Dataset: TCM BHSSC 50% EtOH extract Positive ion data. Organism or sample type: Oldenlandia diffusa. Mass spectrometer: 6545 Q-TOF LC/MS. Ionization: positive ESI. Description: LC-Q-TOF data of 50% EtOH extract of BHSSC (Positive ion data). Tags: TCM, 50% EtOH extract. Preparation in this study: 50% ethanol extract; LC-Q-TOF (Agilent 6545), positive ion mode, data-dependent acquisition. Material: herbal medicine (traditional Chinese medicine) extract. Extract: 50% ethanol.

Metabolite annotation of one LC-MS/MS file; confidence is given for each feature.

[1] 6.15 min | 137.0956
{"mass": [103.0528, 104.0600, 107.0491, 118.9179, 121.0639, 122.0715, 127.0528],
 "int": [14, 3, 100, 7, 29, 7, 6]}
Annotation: Likely formula C9H12O ([M+H]+, ion C9H13O+).
Structure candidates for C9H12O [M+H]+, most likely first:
  2,3,6-Trimethylphenol, Cc1ccc(C)c(O)c1C, p=8%
  Mesitol, Cc1cc(C)c(O)c(C)c1, p=8%
  3,4,5-trimethylphenol, Cc1cc(O)cc(C)c1C, p=5%
  2,4-Dimethylanisole, COc1ccc(C)cc1C, p=4%
  2,3,5-trimethylphenol, Cc1cc(C)c(C)c(O)c1, p=3%
  none of these, p=72%
Peaks:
  103.0528 C8H7+
  107.0491 C7H7O+
  121.0639 C8H9O+

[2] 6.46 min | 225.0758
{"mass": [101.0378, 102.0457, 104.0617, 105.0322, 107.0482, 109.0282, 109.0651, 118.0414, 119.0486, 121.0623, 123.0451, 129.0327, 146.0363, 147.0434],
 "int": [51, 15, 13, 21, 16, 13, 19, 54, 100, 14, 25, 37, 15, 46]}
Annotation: Likely formula C11H12O5 ([M+H]+, ion C11H13O5+).
Peaks:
  101.0378 C8H5+
  102.0457 C8H6+•
  104.0617 C8H8+•
  105.0322 C7H5O+
  107.0482 C7H7O+
  109.0282 C6H5O2+
  109.0651 C7H9O+
  118.0414 C8H6O+•
  119.0486 C8H7O+
  129.0327 C9H5O+
  146.0363 C9H6O2+•
  147.0434 C9H7O2+

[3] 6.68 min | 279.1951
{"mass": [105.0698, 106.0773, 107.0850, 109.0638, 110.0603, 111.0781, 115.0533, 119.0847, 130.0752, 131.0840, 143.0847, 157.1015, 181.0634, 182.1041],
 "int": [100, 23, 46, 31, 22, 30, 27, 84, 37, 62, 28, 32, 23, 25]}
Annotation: Ion formula C17H27O3+; adduct and structure open.
Peaks:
  105.0698 C8H9+
  106.0773 C8H10+•
  107.0850 C8H11+
  109.0638 C7H9O+
  115.0533 C9H7+
  119.0847 C9H11+
  131.0840 C10H11+
  143.0847 C11H11+

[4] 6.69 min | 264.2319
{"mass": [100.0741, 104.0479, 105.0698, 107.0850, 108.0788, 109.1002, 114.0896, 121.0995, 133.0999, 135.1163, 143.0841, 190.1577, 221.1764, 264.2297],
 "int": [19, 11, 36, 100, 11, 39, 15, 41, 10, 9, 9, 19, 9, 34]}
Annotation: Ion formula C17H30NO+; adduct and structure open.
Structure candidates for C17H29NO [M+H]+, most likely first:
  Microgrewiapine A, CCCCC=CC=CC=CC1CCC(O)C(C)N1C, p=10%
  none of these, p=90%
Peaks:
  105.0698 C8H9+
  107.0850 C8H11+
  109.1002 C8H13+
  135.1163 C10H15+
  143.0841 C11H11+
  190.1577 C13H20N+
  264.2297 precursor

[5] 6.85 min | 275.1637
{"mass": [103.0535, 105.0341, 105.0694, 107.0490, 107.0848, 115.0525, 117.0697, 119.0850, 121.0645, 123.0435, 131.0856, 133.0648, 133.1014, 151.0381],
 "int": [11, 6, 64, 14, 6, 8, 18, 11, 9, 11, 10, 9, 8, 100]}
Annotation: Ion formula C17H23O3+; adduct and structure open.
Peaks:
  103.0535 C8H7+
  105.0694 C8H9+
  107.0490 C7H7O+
  107.0848 C8H11+
  117.0697 C9H9+
  119.0850 C9H11+
  121.0645 C8H9O+
  123.0435 C7H7O2+
  131.0856 C10H11+
  133.0648 C9H9O+
  151.0381 C8H7O3+

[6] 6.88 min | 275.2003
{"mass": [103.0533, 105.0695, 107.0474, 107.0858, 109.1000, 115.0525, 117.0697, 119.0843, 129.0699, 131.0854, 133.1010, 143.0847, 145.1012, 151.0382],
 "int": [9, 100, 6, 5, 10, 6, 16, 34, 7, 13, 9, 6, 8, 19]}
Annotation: Ion formula C18H27O2+; adduct and structure open.
Peaks:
  103.0533 C8H7+
  105.0695 C8H9+
  107.0858 C8H11+
  109.1000 C8H13+
  117.0697 C9H9+
  119.0843 C9H11+
  129.0699 C10H9+
  131.0854 C10H11+
  143.0847 C11H11+
  145.1012 C11H13+

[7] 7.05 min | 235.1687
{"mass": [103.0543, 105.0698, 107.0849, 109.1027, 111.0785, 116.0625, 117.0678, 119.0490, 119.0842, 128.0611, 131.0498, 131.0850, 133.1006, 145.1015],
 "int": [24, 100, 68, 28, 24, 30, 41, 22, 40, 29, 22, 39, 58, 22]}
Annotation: Ion formula C15H23O2+; adduct and structure open.
Structure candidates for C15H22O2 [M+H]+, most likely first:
  Cinnamolide, CC1(C)CCCC2(C)C3COC(=O)C3=CCC12, p=6%
  3,7-Bisaboladiene-2,8-dione, CC1=CCC(C(C)=CC(=O)CC(C)C)CC1=O, p=4%
  none of these, p=90%
Peaks:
  103.0543 C8H7+
  105.0698 C8H9+
  107.0849 C8H11+
  119.0490 C8H7O+
  119.0842 C9H11+
  128.0611 C10H8+•
  131.0850 C10H11+

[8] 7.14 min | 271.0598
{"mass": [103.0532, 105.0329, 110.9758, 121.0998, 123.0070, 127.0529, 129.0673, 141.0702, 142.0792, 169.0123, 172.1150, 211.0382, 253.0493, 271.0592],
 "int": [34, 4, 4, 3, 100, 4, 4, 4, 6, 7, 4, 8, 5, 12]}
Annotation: Ion formula C15H11O5+; adduct and structure open. Likely class: Flavonoids.
Peaks:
  103.0532 C8H7+
  127.0529 C10H7+
  169.0123 C7H5O5+
  211.0382 C13H7O3+
  253.0493 C15H9O4+
  271.0592 precursor

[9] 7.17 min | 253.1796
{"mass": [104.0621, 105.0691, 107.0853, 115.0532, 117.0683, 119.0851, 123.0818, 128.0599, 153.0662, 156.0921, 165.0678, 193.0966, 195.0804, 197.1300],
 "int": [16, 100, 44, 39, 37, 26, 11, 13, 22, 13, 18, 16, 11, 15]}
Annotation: Ion formula C15H25O3+; adduct and structure open.
Peaks:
  104.0621 C8H8+•
  105.0691 C8H9+
  107.0853 C8H11+
  115.0532 C9H7+
  117.0683 C9H9+
  119.0851 C9H11+
  156.0921 C12H12+•

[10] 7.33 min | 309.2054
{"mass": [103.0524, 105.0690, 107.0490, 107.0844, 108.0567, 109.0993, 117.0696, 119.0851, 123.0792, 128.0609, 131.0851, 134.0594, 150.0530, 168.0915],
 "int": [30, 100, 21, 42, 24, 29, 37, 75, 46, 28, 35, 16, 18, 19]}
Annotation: Ion formula C18H29O4+; adduct and structure open.
Peaks:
  105.0690 C8H9+
  107.0490 C7H7O+
  107.0844 C8H11+
  108.0567 C7H8O+•
  117.0696 C9H9+
  119.0851 C9H11+
  123.0792 C8H11O+
  128.0609 C10H8+•
  131.0851 C10H11+

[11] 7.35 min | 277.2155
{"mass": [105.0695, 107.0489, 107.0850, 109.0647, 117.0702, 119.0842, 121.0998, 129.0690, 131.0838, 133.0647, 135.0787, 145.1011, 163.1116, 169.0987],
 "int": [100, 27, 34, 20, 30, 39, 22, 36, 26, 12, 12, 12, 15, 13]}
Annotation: Ion formula C18H29O2+; adduct and structure open. Likely class: Prenol lipids.
Peaks:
  105.0695 C8H9+
  107.0489 C7H7O+
  107.0850 C8H11+
  109.0647 C7H9O+
  117.0702 C9H9+
  119.0842 C9H11+
  129.0690 C10H9+
  133.0647 C9H9O+
  145.1011 C11H13+
  163.1116 C11H15O+

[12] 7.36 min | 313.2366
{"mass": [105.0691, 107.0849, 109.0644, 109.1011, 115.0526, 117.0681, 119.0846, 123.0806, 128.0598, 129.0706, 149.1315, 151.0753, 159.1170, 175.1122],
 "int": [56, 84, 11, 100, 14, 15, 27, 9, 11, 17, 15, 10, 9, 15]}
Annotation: Likely formula C18H32O4 ([M+H]+, ion C18H33O4+).
Peaks:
  105.0691 C8H9+
  107.0849 C8H11+
  109.0644 C7H9O+
  109.1011 C8H13+
  119.0846 C9H11+
  123.0806 C8H11O+
  149.1315 C11H17+
  151.0753 C9H11O2+
  159.1170 C12H15+

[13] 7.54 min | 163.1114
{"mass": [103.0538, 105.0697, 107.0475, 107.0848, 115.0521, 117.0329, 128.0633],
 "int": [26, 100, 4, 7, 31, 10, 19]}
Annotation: Likely formula C11H14O ([M+H]+, ion C11H15O+).
Structure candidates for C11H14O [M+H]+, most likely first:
  4-(4-Methylphenyl)-2-butanone, CC(=O)CCc1ccc(C)cc1, p=39%
  Cc1ccc(CC(C)C=O)cc1, p=6%
  none of these, p=55%
Peaks:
  103.0538 C8H7+
  105.0697 C8H9+
  107.0848 C8H11+

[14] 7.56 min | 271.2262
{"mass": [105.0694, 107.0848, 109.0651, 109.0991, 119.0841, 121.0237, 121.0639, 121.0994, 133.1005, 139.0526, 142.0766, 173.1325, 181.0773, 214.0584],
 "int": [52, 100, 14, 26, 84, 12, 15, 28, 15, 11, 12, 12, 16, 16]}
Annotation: Ion formula C16H31O3+; adduct and structure open.
Peaks:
  105.0694 C8H9+
  107.0848 C8H11+
  109.0651 C7H9O+
  119.0841 C9H11+
  121.0639 C8H9O+
  173.1325 C13H17+

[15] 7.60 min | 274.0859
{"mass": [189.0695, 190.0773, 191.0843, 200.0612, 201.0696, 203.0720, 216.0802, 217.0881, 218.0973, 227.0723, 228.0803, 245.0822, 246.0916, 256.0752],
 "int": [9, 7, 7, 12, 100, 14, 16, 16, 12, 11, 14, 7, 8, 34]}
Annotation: Likely formula C18H11NO2 ([M+H]+, ion C18H12NO2+).
Peaks:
  189.0695 C15H9+
  191.0843 C15H11+
  201.0696 C16H9+
  216.0802 C16H10N+
  217.0881 C16H11N+•
  227.0723 C17H9N+•
  228.0803 C17H10N+
  256.0752 C18H10NO+

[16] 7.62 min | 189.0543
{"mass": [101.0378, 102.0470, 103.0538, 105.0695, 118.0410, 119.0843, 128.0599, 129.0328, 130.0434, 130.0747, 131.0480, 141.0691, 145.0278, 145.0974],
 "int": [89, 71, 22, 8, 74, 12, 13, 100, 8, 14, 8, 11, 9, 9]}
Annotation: Ion formula C11H9O3+; adduct and structure open.
Peaks:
  101.0378 C8H5+
  103.0538 C8H7+
  105.0695 C8H9+
  118.0410 C8H6O+•
  129.0328 C9H5O+
  131.0480 C9H7O+
  145.0278 C9H5O2+

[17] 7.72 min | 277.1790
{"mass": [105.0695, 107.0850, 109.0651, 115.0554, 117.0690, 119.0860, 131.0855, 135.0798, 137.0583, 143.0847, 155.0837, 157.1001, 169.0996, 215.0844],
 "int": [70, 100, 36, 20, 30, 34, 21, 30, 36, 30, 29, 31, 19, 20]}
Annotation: Ion formula C17H25O3+; adduct and structure open.
Structure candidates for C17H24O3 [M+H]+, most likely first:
  CC(=O)OC1CC(C)=CCCC(C=O)=CC2C1C2(C)C, p=6%
  CC(=O)OC1CC(C)=CCCC(=O)C=CC2C1C2(C)C, p=3%
  C=C(C)C1CC(OCC)C(C)=CCCC2=CC1OC2=O, p=3%
  none of these, p=88%
Peaks:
  105.0695 C8H9+
  107.0850 C8H11+
  109.0651 C7H9O+
  117.0690 C9H9+
  131.0855 C10H11+
  135.0798 C9H11O+
  137.0583 C8H9O2+
  143.0847 C11H11+
  157.1001 C12H13+

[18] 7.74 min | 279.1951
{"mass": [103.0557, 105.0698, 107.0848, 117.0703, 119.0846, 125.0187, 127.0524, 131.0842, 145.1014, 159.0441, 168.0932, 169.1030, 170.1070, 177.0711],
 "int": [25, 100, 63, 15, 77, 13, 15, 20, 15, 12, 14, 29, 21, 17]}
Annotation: Ion formula C17H27O3+; adduct and structure open.
Peaks:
  105.0698 C8H9+
  107.0848 C8H11+
  119.0846 C9H11+
  131.0842 C10H11+
  145.1014 C11H13+

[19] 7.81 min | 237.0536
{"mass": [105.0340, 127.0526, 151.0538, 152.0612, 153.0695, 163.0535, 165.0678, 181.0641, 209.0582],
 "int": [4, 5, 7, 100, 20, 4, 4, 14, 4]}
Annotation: Likely formula C15H8O3 ([M+H]+, ion C15H9O3+).
Peaks:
  151.0538 C12H7+
  152.0612 C12H8+•
  153.0695 C12H9+
  181.0641 C13H9O+
  209.0582 C14H9O2+

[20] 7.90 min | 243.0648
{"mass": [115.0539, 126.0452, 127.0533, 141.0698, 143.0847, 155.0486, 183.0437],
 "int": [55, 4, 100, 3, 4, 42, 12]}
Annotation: Likely formula C14H10O4 ([M+H]+, ion C14H11O4+).
Structure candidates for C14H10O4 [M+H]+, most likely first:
  furomollugin, COC(=O)c1c(O)c2ccccc2c2occc12, p=30%
  methyl 1-oxobenzo[e][1]benzofuran-2-carboxylate, COC(=O)C1Oc2ccc3ccccc3c2C1=O, p=4%
  methyl 3-oxobenzo[f][1]benzofuran-2-carboxylate, COC(=O)C1Oc2cc3ccccc3cc2C1=O, p=4%
  none of these, p=62%
Peaks:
  115.0539 C9H7+
  127.0533 C10H7+
  155.0486 C11H7O+
  183.0437 C12H7O2+

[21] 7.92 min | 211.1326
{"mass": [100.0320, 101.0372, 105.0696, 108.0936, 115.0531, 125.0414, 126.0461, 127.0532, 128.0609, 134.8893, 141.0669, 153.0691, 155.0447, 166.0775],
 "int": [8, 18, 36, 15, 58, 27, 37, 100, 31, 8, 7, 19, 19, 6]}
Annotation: Ion formula C12H19O3+; adduct and structure open.
Peaks:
  101.0372 C8H5+
  105.0696 C8H9+
  115.0531 C9H7+
  127.0532 C10H7+
  128.0609 C10H8+•

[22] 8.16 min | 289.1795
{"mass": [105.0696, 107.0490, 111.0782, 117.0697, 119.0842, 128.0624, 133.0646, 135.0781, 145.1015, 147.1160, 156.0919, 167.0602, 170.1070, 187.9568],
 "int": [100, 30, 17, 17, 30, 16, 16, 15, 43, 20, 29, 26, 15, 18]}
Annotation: Ion formula C18H25O3+; adduct and structure open.
Peaks:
  105.0696 C8H9+
  107.0490 C7H7O+
  117.0697 C9H9+
  119.0842 C9H11+
  133.0646 C9H9O+
  147.1160 C11H15+
  156.0919 C12H12+•

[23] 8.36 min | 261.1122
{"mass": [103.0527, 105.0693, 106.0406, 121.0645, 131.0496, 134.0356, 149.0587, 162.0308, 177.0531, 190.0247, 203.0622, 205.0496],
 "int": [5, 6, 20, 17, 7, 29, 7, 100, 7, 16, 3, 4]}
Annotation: Likely formula C15H16O4 ([M+H]+, ion C15H17O4+). Likely class: Coumarins and derivatives.
Peaks:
  103.0527 C8H7+
  105.0693 C8H9+
  106.0406 C7H6O+•
  121.0645 C8H9O+
  134.0356 C8H6O2+•
  149.0587 C9H9O2+
  162.0308 C9H6O3+•
  177.0531 C10H9O3+
  190.0247 C10H6O4+•

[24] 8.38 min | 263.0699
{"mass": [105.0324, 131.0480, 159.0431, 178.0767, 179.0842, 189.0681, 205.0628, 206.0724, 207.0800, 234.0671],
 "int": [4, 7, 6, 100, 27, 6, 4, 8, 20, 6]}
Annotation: Level 3: related to the [M+H]+ ion of Tanshinone I, Cc1coc2c1C(=O)C(=O)c1c-2ccc2c(C)cccc12, with -CH2 (-14.0157 Da). So [M+H]+ of C17H10O3. The link is tentative.
Peaks:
  178.0767 C14H10+•
  179.0842 C14H11+
  189.0681 C15H9+
  205.0628 C15H9O+
  207.0800 C15H11O+

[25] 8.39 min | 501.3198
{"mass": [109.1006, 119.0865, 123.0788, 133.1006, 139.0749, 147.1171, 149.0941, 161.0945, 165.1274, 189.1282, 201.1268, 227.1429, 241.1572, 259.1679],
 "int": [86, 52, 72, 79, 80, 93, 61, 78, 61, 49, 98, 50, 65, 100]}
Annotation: Ion formula C30H45O6+; adduct and structure open.
Peaks:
  109.1006 C8H13+
  139.0749 C8H11O2+
  161.0945 C11H13O+
  165.1274 C11H17O+
  201.1268 C14H17O+
  227.1429 C16H19O+
  241.1572 C17H21O+
  259.1679 C17H23O2+

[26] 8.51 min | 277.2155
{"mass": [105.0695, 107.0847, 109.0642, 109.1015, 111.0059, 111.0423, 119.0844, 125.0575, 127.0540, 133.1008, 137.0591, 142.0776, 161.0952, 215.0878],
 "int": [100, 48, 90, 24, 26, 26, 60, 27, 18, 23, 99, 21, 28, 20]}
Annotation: Ion formula C18H29O2+; adduct and structure open.
Structure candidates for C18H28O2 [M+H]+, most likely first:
  Bolandiol, CC12CCC3C4CCC(O)C=C4CCC3C1CCC2O, p=6%
  19-Nor-5-androstenediol, CC12CCC3C4CCC(O)CC4=CCC3C1CCC2O, p=5%
  none of these, p=89%
Peaks:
  105.0695 C8H9+
  107.0847 C8H11+
  109.0642 C7H9O+
  109.1015 C8H13+
  119.0844 C9H11+
  127.0540 C10H7+
  137.0591 C8H9O2+
  142.0776 C11H10+•
  161.0952 C11H13O+

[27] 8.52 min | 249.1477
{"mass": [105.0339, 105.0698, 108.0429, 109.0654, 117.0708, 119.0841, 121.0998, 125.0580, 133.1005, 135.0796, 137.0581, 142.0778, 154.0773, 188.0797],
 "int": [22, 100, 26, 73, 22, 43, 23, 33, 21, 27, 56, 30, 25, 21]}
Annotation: Ion formula C15H21O3+; adduct and structure open.
Peaks:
  105.0339 C7H5O+
  105.0698 C8H9+
  119.0841 C9H11+
  135.0796 C9H11O+
  137.0581 C8H9O2+
  142.0778 C11H10+•
  154.0773 C12H10+•

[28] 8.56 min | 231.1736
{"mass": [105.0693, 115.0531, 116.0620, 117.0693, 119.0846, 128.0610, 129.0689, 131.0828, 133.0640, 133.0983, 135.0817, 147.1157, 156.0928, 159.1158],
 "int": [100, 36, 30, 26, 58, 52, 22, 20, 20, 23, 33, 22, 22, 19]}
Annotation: Ion formula C16H23O+; adduct and structure open.
Peaks:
  105.0693 C8H9+
  115.0531 C9H7+
  116.0620 C9H8+•
  117.0693 C9H9+
  119.0846 C9H11+
  128.0610 C10H8+•
  129.0689 C10H9+
  133.0640 C9H9O+
  147.1157 C11H15+
  156.0928 C12H12+•
  159.1158 C12H15+

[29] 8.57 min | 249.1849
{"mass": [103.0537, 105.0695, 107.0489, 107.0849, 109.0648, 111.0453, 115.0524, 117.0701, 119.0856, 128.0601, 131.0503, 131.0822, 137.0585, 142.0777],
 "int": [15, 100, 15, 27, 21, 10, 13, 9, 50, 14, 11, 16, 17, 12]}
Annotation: Ion formula C16H25O2+; adduct and structure open.
Peaks:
  103.0537 C8H7+
  105.0695 C8H9+
  107.0489 C7H7O+
  107.0849 C8H11+
  109.0648 C7H9O+
  117.0701 C9H9+
  119.0856 C9H11+
  137.0585 C8H9O2+

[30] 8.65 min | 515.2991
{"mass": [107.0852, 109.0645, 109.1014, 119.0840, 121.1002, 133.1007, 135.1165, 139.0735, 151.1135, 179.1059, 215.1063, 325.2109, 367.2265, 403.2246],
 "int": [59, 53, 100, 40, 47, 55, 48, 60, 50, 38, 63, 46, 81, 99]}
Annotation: Ion formula C30H43O7+; adduct and structure open.
Peaks:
  107.0852 C8H11+
  109.0645 C7H9O+
  109.1014 C8H13+
  119.0840 C9H11+
  135.1165 C10H15+
  179.1059 C11H15O2+
  215.1063 C14H15O2+
  403.2246 C27H31O3+
